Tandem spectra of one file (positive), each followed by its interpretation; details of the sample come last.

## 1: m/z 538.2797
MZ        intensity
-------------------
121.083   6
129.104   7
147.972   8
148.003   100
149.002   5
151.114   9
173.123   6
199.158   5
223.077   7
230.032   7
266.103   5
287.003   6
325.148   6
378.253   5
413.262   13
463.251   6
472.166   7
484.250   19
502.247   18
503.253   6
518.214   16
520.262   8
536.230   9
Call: Composition C26H45NNaO7S+; not identified further. Likely class: Steroids and steroid derivatives. (p = 0.99). RT 4.1 min.

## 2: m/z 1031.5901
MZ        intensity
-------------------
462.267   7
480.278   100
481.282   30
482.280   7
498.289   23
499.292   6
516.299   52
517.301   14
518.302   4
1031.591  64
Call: Composition C52H91N2O14S2+; not identified further. Likely class: Steroids and steroid derivatives. (p = 1.00). RT 4.1 min.

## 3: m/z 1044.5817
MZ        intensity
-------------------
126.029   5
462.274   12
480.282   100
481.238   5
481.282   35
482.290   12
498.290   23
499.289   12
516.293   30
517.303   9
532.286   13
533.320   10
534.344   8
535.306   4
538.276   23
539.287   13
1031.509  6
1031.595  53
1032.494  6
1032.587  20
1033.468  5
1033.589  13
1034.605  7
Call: Composition C52H90N3O14S2+; not identified further. Likely class: Steroids and steroid derivatives. This ion alone may not settle the call. (p = 0.90). RT 4.2 min.

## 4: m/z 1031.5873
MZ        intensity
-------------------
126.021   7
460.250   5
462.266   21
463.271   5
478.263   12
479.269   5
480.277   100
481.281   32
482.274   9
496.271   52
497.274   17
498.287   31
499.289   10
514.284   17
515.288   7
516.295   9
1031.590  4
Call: Composition C52H91N2O14S2+; not identified further. Likely class: Steroids and steroid derivatives. (p = 1.00). RT 4.3 min.

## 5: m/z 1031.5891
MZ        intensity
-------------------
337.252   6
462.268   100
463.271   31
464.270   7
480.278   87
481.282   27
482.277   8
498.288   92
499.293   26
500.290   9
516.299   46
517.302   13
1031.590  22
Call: Composition C52H91N2O14S2+; not identified further. Likely class: Steroids and steroid derivatives. (p = 1.00). RT 4.7 min.

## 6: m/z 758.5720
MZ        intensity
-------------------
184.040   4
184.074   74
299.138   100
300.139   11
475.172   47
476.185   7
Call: Fragments are those of a phosphatidylcholine. Mass fits PC 34:2, C42H80NO8P, as [M+H]+. Sum composition; the individual chains are not resolved. RT 5.8 min.

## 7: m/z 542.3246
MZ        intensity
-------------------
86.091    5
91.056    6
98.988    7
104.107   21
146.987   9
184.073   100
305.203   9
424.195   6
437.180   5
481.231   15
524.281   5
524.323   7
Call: Level 3: LPC 20:5 | C28H48NO7P | [M+H]+. RT 6.2 min.

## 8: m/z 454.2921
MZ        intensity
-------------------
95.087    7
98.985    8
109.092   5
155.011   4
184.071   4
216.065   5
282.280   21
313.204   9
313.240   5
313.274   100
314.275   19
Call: Lipid: LPE 16:0 (C21H44NO7P, [M+H]+). The spectrum gives chain length, not branching or attachment site. RT 6.6 min.

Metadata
Organism or sample type: Mus musculus
Instrument: maXis
This injection: treatment: gavage of phenylalanocholic, leucocholic and tyrosocholic acid mix; health: healthy; extract: methanol-water (7:3); background: antibiotic treated (ampicillin, vancomycin, neomycin, metronidazole); method: C18 reverse phase, ESI positive, maXis Impact HD; material: gall bladder
Data set: Antibiotic Mice All Tissue
Keywords: Antibiotics, Bile Acids, Mice tissue
